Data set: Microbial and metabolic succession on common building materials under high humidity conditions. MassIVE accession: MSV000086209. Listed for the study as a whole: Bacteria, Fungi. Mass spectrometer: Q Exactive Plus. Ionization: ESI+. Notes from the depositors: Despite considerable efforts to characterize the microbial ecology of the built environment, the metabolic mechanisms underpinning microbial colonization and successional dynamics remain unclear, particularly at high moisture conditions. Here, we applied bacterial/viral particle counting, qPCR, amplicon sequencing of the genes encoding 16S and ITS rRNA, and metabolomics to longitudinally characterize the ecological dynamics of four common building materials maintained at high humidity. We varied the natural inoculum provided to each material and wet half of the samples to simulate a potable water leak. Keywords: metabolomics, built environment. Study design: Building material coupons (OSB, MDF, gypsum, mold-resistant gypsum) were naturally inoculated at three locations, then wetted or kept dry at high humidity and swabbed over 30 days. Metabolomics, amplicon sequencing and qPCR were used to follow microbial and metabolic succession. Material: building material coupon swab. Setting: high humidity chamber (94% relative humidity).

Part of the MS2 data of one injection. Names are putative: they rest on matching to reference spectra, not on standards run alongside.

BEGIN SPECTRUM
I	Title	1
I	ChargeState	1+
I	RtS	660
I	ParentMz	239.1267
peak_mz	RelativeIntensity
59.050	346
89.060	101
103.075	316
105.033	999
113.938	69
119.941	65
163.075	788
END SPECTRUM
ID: C13H19O4+; most likely C13H18O4 as [M+H]+. No structure assigned.
Assigned peaks: 163.075 C10H11O2+ (C3H8O2 lost); 105.033 C7H5O+; 103.075 C5H11O2+; 89.060 C4H9O2+; 59.050 C3H7O+
Possible structures for C13H18O4 [M+H]+ (probability): 2-[2-(2-methoxyethoxy)ethoxy]-1-phenylethanone, COCCOCCOCC(=O)c1ccccc1 (14%); 1-(2-hydroxypropoxy)propan-2-yl benzoate, CC(O)COCC(C)OC(=O)c1ccccc1 (9%); something else (77%)

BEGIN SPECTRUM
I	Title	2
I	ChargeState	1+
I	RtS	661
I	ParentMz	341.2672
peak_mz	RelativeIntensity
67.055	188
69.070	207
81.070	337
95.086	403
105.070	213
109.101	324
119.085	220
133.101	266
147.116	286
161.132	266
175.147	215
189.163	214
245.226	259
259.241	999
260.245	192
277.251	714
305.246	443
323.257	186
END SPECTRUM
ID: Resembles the [M+H]+ spectrum of Neodihydroprotolichesterinic acid (CC1C(=O)OC(CCCCCCCCCC(C)(C)C)C1C(=O)O, m/z 327.2530); the precursor differs by +CH2. So [M+H]+ of C20H36O4. Suggests one more CH2 (methylated form or homolog). The formula is firmer than the structure.
Assigned peaks: 323.257 C20H35O3+ (H2O lost); 305.246 C20H33O2+ (2 H2O lost); 277.251 C19H33O+ (CH2O2 + H2O lost); 259.241 C19H31+ (CH6O4 lost); 245.226 C18H29+ (C2H8O4 lost); 175.147 C13H19+; 161.132 C12H17+; 147.116 C11H15+; 133.101 C10H13+; 119.085 C9H11+; 109.101 C8H13+; 105.070 C8H9+; 95.086 C7H11+; 81.070 C6H9+; 69.070 C5H9+; 67.055 C5H7+

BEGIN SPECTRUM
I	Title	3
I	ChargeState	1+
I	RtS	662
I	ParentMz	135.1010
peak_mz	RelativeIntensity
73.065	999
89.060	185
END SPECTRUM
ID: Composition C6H15O3+; not identified further. Class: Organooxygen compounds.
Assigned peaks: 89.060 C4H9O2+ (C2H6O lost); 73.065 C4H9O+ (C2H6O2 lost)

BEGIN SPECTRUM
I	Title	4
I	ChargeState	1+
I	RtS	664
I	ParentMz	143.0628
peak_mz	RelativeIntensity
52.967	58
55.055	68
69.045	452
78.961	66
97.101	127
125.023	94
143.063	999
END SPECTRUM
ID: C6H11N2S+; most likely C6H10N2S as [M+H]+. No structure assigned.
Assigned peaks: 143.063 C6H11N2S+ precursor; 69.045 C3H5N2+ (C3H6S lost); 55.055 C4H7+ (C2H4N2S lost)
Possible structures for C6H10N2S [M+H]+ (probability): 3-imidazol-1-ylpropane-1-thiol, SCCCn1ccnc1 (21%); something else (79%)

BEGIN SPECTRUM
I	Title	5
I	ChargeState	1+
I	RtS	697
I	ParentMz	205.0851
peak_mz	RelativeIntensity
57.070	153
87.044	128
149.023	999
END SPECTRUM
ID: Composition C12H13O3+; not identified further.
Assigned peaks: 149.023 C8H5O3+ (C4H8 lost); 87.044 C4H7O2+; 57.070 C4H9+

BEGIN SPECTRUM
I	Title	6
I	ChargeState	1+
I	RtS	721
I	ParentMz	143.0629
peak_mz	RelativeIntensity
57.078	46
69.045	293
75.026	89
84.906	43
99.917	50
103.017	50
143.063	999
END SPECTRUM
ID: C6H11N2S+; most likely C6H10N2S as [M+H]+. No structure assigned.
Assigned peaks: 143.063 C6H11N2S+ precursor; 75.026 C3H7S+ (C3H4N2 lost); 69.045 C3H5N2+ (C3H6S lost)
Possible structures for C6H10N2S [M+H]+ (probability): 3-imidazol-1-ylpropane-1-thiol, SCCCn1ccnc1 (19%); 2-pyrazol-1-ylpropane-2-thiol, CC(C)(S)n1cccn1 (7%); 1-imidazol-1-ylpropane-2-thiol, CC(S)Cn1ccnc1 (7%); something else (67%)

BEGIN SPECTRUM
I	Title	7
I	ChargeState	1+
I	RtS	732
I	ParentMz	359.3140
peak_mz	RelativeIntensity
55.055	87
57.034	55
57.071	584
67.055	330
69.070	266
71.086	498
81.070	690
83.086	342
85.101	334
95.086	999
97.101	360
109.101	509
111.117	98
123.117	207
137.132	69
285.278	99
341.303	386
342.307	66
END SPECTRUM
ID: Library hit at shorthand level: MG 18:0 | C21H42O4 | [M+H]+. The spectrum gives chain length, not branching or attachment site.
Assigned peaks: 341.303 C21H41O3+ (H2O lost); 285.278 C18H37O2+ (C3H6O2 lost); 137.132 C10H17+; 123.117 C9H15+; 111.117 C8H15+; 109.101 C8H13+; 97.101 C7H13+; 95.086 C7H11+; 85.101 C6H13+; 83.086 C6H11+; 81.070 C6H9+; 71.086 C5H11+; 69.070 C5H9+; 67.055 C5H7+; 57.071 C4H9+; 57.034 C3H5O+; 55.055 C4H7+

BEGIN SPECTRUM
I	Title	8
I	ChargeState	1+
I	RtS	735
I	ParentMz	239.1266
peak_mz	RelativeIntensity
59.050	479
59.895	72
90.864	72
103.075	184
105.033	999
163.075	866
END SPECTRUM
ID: C13H19O4+; most likely C13H18O4 as [M+H]+. No structure assigned.
Assigned peaks: 163.075 C10H11O2+ (C3H8O2 lost); 105.033 C7H5O+; 103.075 C5H11O2+; 59.050 C3H7O+
Possible structures for C13H18O4 [M+H]+ (probability): 2-[2-(2-methoxyethoxy)ethoxy]-1-phenylethanone, COCCOCCOCC(=O)c1ccccc1 (14%); 1-(2-hydroxypropoxy)propan-2-yl benzoate, CC(O)COCC(C)OC(=O)c1ccccc1 (9%); something else (77%)
